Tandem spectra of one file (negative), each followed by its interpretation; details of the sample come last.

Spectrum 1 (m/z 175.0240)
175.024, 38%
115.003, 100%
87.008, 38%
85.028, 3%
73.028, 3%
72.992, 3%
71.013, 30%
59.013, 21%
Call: Ascorbic acid, C6H8O6, [M-H]-, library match (level 2). SMILES O=C1OC(C(O)CO)C(O)=C1O The isomer OCC(O)c1oc(O)c(O)c1O fits about as well. Compound class: Dihydrofurans. Observed at 1.9 min. Collision energy 30.
Fragment ions: m/z 59.013 C2H3O2-; m/z 71.013 C3H3O2-; m/z 72.992 C2HO3-; m/z 73.028 C3H5O2-; m/z 85.028 C4H5O2- loss of C2H2O4; m/z 87.008 C3H3O3- loss of C3H4O3; m/z 115.003 C4H3O4- loss of C2H4O2; m/z 175.024 precursor

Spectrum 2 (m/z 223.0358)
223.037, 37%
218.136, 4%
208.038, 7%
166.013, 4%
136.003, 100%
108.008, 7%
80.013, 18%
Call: Ion formula probably C9H7N2O5-. Observed at 1.9 min. Collision energy 30.
Fragment ions: m/z 80.013 C4H2NO-; m/z 166.013 C7H4NO4- loss of C2H3NO

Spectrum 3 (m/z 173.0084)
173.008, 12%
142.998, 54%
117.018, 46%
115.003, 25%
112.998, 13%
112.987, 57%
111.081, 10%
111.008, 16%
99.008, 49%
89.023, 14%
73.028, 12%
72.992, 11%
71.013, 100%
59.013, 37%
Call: Formula C6H6O6, ion [M-H]-. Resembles Dehydroascorbic acid (O=C1C(=O)C(=O)OC1C(O)CO) but not peak for peak; possibly an isomer. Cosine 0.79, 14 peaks. Observed at 1.9 min. Collision energy 30.
Fragment ions: m/z 59.013 C2H3O2-; m/z 71.013 C3H3O2-; m/z 72.992 C2HO3-; m/z 73.028 C3H5O2- loss of C3O4; m/z 99.008 C4H3O3- loss of C2H2O3; m/z 111.008 C5H3O3- loss of CH2O3; m/z 112.987 C4HO4- loss of C2H4O2; m/z 115.003 C4H3O4- loss of C2H2O2; m/z 142.998 C5H3O5- loss of CH2O; m/z 173.008 precursor

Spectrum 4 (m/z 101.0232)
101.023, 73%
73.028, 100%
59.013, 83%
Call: The ion is C4H5O3-. Observed at 1.9 min. Collision energy 30.
Fragment ions: m/z 59.013 C2H3O2- loss of C2H2O; m/z 73.028 C3H5O2- loss of CO; m/z 101.023 precursor

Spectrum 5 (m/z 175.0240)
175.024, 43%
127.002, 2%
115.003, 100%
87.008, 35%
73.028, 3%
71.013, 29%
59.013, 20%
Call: Putatively Ascorbic acid (C6H8O6, [M-H]-): O=C1OC(C(O)CO)C(O)=C1O The isomer OCC(O)c1oc(O)c(O)c1O fits about as well. Class: Organoheterocyclic compounds / Dihydrofurans. Observed at 1.9 min. Collision energy 30.
Fragment ions: m/z 59.013 C2H3O2-; m/z 71.013 C3H3O2-; m/z 73.028 C3H5O2-; m/z 87.008 C3H3O3- loss of C3H4O3; m/z 115.003 C4H3O4- loss of C2H4O2; m/z 127.002 C5H3O4- loss of CH4O2; m/z 175.024 precursor

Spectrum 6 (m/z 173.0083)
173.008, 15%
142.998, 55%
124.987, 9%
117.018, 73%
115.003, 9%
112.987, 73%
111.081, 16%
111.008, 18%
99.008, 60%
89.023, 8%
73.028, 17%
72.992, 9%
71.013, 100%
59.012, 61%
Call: Formula C6H6O6, ion [M-H]-. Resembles Dehydroascorbic acid (O=C1OC(C(O)CO)C(=O)C1=O) but not peak for peak; possibly an isomer. Belongs to Lactones. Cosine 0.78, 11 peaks. Observed at 1.9 min. Collision energy 30.
Fragment ions: m/z 59.012 C2H3O2-; m/z 71.013 C3H3O2-; m/z 72.992 C2HO3-; m/z 73.028 C3H5O2- loss of C3O4; m/z 99.008 C4H3O3- loss of C2H2O3; m/z 111.008 C5H3O3- loss of CH2O3; m/z 112.987 C4HO4- loss of C2H4O2; m/z 115.003 C4H3O4- loss of C2H2O2; m/z 142.998 C5H3O5- loss of CH2O; m/z 173.008 precursor

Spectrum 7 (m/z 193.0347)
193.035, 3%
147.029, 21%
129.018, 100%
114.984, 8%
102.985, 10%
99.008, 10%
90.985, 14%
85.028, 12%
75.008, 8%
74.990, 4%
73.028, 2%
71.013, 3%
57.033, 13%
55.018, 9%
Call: The ion is C6H9O7-. Observed at 2.0 min. Collision energy 30.
Fragment ions: m/z 55.018 C3H3O-; m/z 57.033 C3H5O-; m/z 75.008 C2H3O3-; m/z 85.028 C4H5O2-; m/z 99.008 C4H3O3- loss of C2H6O4; m/z 129.018 C5H5O4- loss of CH2O2 + H2O; m/z 147.029 C5H7O5- loss of CH2O2; m/z 193.035 precursor

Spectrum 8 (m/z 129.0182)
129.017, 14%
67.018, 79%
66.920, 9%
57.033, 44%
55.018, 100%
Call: The ion is C5H5O4-. Observed at 2.0 min. Collision energy 30.
Fragment ions: m/z 55.018 C3H3O- loss of C2H2O3; m/z 57.033 C3H5O- loss of C2O3; m/z 67.018 C4H3O- loss of CH2O3; m/z 129.017 precursor

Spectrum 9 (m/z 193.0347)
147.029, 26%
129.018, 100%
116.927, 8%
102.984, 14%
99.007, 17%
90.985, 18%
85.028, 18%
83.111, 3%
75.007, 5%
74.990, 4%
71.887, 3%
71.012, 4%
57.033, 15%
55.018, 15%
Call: The ion is C6H9O7-. Observed at 2.0 min. Collision energy 30.
Fragment ions: m/z 55.018 C3H3O-; m/z 57.033 C3H5O-; m/z 75.007 C2H3O3-; m/z 85.028 C4H5O2-; m/z 99.007 C4H3O3- loss of C2H6O4; m/z 129.018 C5H5O4- loss of CH2O2 + H2O; m/z 147.029 C5H7O5- loss of CH2O2

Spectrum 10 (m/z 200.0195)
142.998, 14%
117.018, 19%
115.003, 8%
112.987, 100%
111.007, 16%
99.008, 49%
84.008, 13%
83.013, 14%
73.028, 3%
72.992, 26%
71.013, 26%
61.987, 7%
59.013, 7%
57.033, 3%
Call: Formula C7H7NO6 ([M-H]-), rings plus double bonds: 5. No structure assigned. Observed at 2.0 min. Collision energy 30.
Fragment ions: m/z 59.013 C2H3O2-; m/z 71.013 C3H3O2-; m/z 72.992 C2HO3-; m/z 83.013 C4H3O2-; m/z 84.008 C3H2NO2-; m/z 99.008 C4H3O3-; m/z 111.007 C5H3O3- loss of C2H3NO3; m/z 112.987 C4HO4- loss of C3H5NO2; m/z 115.003 C4H3O4- loss of C3H3NO2; m/z 117.018 C4H5O4- loss of C3HNO2; m/z 142.998 C5H3O5- loss of C2H3NO

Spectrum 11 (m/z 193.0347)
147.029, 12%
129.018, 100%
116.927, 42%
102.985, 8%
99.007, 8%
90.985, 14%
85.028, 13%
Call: The ion is C6H9O7-. Observed at 2.1 min. Collision energy 30.
Fragment ions: m/z 85.028 C4H5O2-; m/z 99.007 C4H3O3- loss of C2H6O4; m/z 129.018 C5H5O4- loss of CH2O2 + H2O; m/z 147.029 C5H7O5- loss of CH2O2

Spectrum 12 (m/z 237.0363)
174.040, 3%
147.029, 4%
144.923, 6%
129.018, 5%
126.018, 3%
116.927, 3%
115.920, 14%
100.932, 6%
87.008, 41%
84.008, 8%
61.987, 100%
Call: The ion is C6H9N2O8-. Likely class: Organooxygen compounds. Observed at 2.1 min. Collision energy 30.
Fragment ions: m/z 84.008 C3H2NO2-; m/z 87.008 C3H3O3-; m/z 129.018 C5H5O4-; m/z 147.029 C5H7O5- loss of CH2N2O3

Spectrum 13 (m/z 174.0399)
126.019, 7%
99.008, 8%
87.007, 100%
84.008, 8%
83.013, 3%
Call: Ion formula probably C6H8NO5-. Observed at 2.1 min. Collision energy 30.
Fragment ions: m/z 84.008 C3H2NO2- loss of C3H6O3; m/z 87.007 C3H3O3- loss of C3H5NO2; m/z 99.008 C4H3O3- loss of C2H5NO2; m/z 126.019 C5H4NO3- loss of CH4O2

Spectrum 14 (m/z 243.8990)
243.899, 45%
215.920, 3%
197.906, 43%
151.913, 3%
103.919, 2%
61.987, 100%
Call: Unknown. Observed at 2.1 min. Collision energy 30.

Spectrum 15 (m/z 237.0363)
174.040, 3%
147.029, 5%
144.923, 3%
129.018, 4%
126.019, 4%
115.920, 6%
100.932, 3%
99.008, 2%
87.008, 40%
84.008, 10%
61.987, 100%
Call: The ion is C6H9N2O8-. Likely class: Organooxygen compounds. Observed at 2.2 min. Collision energy 30.
Fragment ions: m/z 84.008 C3H2NO2-; m/z 87.008 C3H3O3-; m/z 147.029 C5H7O5- loss of CH2N2O3

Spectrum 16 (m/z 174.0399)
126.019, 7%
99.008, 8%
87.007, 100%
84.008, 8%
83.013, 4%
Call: Ion formula probably C6H8NO5-. Observed at 2.2 min. Collision energy 30.
Fragment ions: m/z 84.008 C3H2NO2- loss of C3H6O3; m/z 87.007 C3H3O3- loss of C3H5NO2; m/z 99.008 C4H3O3- loss of C2H5NO2; m/z 126.019 C5H4NO3- loss of CH4O2

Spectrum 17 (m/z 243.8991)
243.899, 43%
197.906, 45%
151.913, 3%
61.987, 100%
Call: No confident match or formula. Observed at 2.3 min. Collision energy 30.

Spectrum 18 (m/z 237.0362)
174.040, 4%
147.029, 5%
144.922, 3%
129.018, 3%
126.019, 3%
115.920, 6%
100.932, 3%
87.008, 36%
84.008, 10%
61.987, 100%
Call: The ion is C6H9N2O8-. Likely class: Organooxygen compounds. Observed at 2.3 min. Collision energy 30.
Fragment ions: m/z 84.008 C3H2NO2-; m/z 87.008 C3H3O3-; m/z 147.029 C5H7O5- loss of CH2N2O3

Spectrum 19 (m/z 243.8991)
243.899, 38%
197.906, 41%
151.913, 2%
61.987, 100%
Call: Unknown. Observed at 2.3 min. Collision energy 30.

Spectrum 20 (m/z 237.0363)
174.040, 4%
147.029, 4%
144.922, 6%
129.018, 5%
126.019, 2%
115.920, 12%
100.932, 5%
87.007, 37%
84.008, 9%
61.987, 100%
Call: The ion is C6H9N2O8-. Likely class: Organooxygen compounds. Observed at 2.4 min. Collision energy 30.
Fragment ions: m/z 84.008 C3H2NO2-; m/z 87.007 C3H3O3-; m/z 129.018 C5H5O4-

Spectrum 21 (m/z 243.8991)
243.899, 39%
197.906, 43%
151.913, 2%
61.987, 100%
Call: Unassigned. Observed at 2.5 min. Collision energy 30.

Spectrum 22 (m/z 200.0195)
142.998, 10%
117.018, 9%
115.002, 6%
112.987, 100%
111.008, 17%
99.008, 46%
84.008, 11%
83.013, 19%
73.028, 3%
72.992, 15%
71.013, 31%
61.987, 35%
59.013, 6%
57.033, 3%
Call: The ion is best explained as C7H6NO6-. Observed at 2.5 min. Collision energy 30.
Fragment ions: m/z 59.013 C2H3O2-; m/z 71.013 C3H3O2-; m/z 72.992 C2HO3-; m/z 83.013 C4H3O2-; m/z 84.008 C3H2NO2-; m/z 99.008 C4H3O3-; m/z 111.008 C5H3O3- loss of C2H3NO3; m/z 112.987 C4HO4- loss of C3H5NO2; m/z 115.002 C4H3O4- loss of C3H3NO2; m/z 117.018 C4H5O4- loss of C3HNO2; m/z 142.998 C5H3O5- loss of C2H3NO

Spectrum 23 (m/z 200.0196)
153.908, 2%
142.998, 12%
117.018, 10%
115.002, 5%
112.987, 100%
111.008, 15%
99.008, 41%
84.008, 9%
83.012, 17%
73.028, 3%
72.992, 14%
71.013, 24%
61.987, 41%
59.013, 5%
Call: Level 4: C7H6NO6-. Observed at 2.6 min. Collision energy 30.
Fragment ions: m/z 59.013 C2H3O2-; m/z 71.013 C3H3O2-; m/z 72.992 C2HO3-; m/z 83.012 C4H3O2-; m/z 84.008 C3H2NO2-; m/z 99.008 C4H3O3-; m/z 111.008 C5H3O3- loss of C2H3NO3; m/z 112.987 C4HO4- loss of C3H5NO2; m/z 115.002 C4H3O4- loss of C3H3NO2; m/z 117.018 C4H5O4- loss of C3HNO2; m/z 142.998 C5H3O5- loss of C2H3NO

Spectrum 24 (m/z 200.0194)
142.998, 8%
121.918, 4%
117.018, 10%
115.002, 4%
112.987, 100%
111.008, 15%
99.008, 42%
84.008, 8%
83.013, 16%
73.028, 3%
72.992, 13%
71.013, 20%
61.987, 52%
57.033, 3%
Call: Level 4: C7H6NO6-. Observed at 2.7 min. Collision energy 30.
Fragment ions: m/z 71.013 C3H3O2-; m/z 72.992 C2HO3-; m/z 83.013 C4H3O2-; m/z 84.008 C3H2NO2-; m/z 99.008 C4H3O3-; m/z 111.008 C5H3O3- loss of C2H3NO3; m/z 112.987 C4HO4- loss of C3H5NO2; m/z 115.002 C4H3O4- loss of C3H3NO2; m/z 117.018 C4H5O4- loss of C3HNO2; m/z 142.998 C5H3O5- loss of C2H3NO

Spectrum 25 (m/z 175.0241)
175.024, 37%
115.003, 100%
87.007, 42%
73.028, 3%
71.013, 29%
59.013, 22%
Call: Level 2: Ascorbic acid | C6H8O6 | [M-H]- | O=C1OC(C(O)CO)C(O)=C1O Ambiguous: OCC(O)c1oc(O)c(O)c1O fits too. (Organoheterocyclic compounds > Dihydrofurans). Observed at 2.9 min. Collision energy 30.
Fragment ions: m/z 59.013 C2H3O2-; m/z 71.013 C3H3O2-; m/z 73.028 C3H5O2-; m/z 87.007 C3H3O3- loss of C3H4O3; m/z 115.003 C4H3O4- loss of C2H4O2; m/z 175.024 precursor

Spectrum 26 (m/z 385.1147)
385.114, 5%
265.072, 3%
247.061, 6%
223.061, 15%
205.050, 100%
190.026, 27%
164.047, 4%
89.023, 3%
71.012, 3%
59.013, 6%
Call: C17H21O10-; most likely C17H22O10 as [M-H]-. No structure assigned. Likely class: Cinnamic acids and derivatives. Observed at 2.9 min. Collision energy 30.
Ranked candidates for C17H22O10 [M-H]-: 0.22 Sinapoylhexoside, COc1cc(C=CC(=O)OC2OC(CO)C(O)C(O)C2O)cc(OC)c1O; 0.12 COc1cc(C=CC(=O)OC2C(O)OC(CO)C(O)C2O)cc(OC)c1O (in silico); 0.04 COc1cc(C=CC(=O)OC2C(O)C(O)OC(CO)C2O)cc(OC)c1O; 0.03 COc1cc(C=CC(=O)OCC2OC(O)C(O)C(O)C2O)cc(OC)c1O; 0.59 none of these
Fragment ions: m/z 59.013 C2H3O2-; m/z 190.026 C10H6O4-•; m/z 205.050 C11H9O4-; m/z 385.114 precursor

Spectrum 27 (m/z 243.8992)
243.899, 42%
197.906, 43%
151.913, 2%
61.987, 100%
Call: No confident match or formula. Observed at 3.1 min. Collision energy 30.

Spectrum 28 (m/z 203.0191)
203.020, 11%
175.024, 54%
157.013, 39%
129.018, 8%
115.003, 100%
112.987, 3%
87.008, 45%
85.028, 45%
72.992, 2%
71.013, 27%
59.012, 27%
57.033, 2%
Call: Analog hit: Ascorbic acid | O=C1OC(C(O)CO)C(O)=C1O | [M-H]- | delta +27.9949 | +CO. Formula C7H8O7, [M-H]-. Treat the relationship as a lead only. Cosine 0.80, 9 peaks. Observed at 3.2 min. Collision energy 30.
Fragment ions: m/z 59.012 C2H3O2-; m/z 71.013 C3H3O2-; m/z 85.028 C4H5O2-; m/z 87.008 C3H3O3-; m/z 115.003 C4H3O4- loss of C3H4O3; m/z 129.018 C5H5O4- loss of C2H2O3; m/z 157.013 C6H5O5- loss of CH2O2; m/z 203.020 precursor

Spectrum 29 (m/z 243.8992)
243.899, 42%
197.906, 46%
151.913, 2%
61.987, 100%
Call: No annotation. Observed at 3.2 min. Collision energy 30.

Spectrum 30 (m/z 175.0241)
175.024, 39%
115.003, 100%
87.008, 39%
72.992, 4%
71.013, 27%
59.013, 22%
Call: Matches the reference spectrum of Ascorbic acid. Formula C6H8O6, ion [M-H]-, structure O=C1OC(C(O)CO)C(O)=C1O. Ambiguous: OCC(O)c1oc(O)c(O)c1O fits too. May be an in-source fragment of scan 28. Observed at 3.2 min. Collision energy 30.
Fragment ions: m/z 59.013 C2H3O2-; m/z 71.013 C3H3O2-; m/z 72.992 C2HO3-; m/z 87.008 C3H3O3- loss of C3H4O3; m/z 115.003 C4H3O4- loss of C2H4O2; m/z 175.024 precursor

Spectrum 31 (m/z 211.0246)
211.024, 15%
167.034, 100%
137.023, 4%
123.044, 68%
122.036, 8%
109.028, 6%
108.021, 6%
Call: C9H7O6-; most likely C9H8O6 as [M-H]-. No structure assigned. Likely class: Benzene and substituted derivatives. Observed at 3.3 min. Collision energy 30.
Ranked candidates for C9H8O6 [M-H]-: 0.35 4-(carboxymethyl)-2,5-dihydroxybenzoic acid, O=C(O)Cc1cc(O)c(C(=O)O)cc1O; 0.06 O=C(O)C(C(=O)O)c1ccc(O)c(O)c1 (in silico); 0.05 2-(carboxymethyl)-4,5-dihydroxybenzoic acid, O=C(O)Cc1cc(O)c(O)cc1C(=O)O; 0.54 none of these
Fragment ions: m/z 109.028 C6H5O2-; m/z 123.044 C7H7O2- loss of C2O4; m/z 167.034 C8H7O4- loss of CO2; m/z 211.024 precursor

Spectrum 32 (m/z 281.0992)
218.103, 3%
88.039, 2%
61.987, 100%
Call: The ion is C9H17N2O8-. Observed at 3.3 min. Collision energy 30.

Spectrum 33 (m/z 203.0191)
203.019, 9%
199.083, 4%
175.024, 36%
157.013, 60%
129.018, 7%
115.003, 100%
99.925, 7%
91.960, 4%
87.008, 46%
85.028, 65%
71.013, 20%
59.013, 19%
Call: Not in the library, but it fragments like Ascorbic acid (O=C1OC(C(O)CO)C(O)=C1O) offset by +27.9949 = +CO. So [M-H]- of C7H8O7. The scaffold is a hypothesis. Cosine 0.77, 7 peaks. Observed at 3.3 min. Collision energy 30.
Fragment ions: m/z 59.013 C2H3O2-; m/z 71.013 C3H3O2-; m/z 85.028 C4H5O2-; m/z 87.008 C3H3O3-; m/z 115.003 C4H3O4- loss of C3H4O3; m/z 129.018 C5H5O4- loss of C2H2O3; m/z 157.013 C6H5O5- loss of CH2O2; m/z 203.019 precursor

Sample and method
Species: Arabidopsis thaliana
Acquired on: Thermo Q Exactive HF hybrid Orbitrap
Material: plant tissue
Method: HILIC amide, negative mode
Title: Arabidopsis Nit1 knockout metabolomics
Accession: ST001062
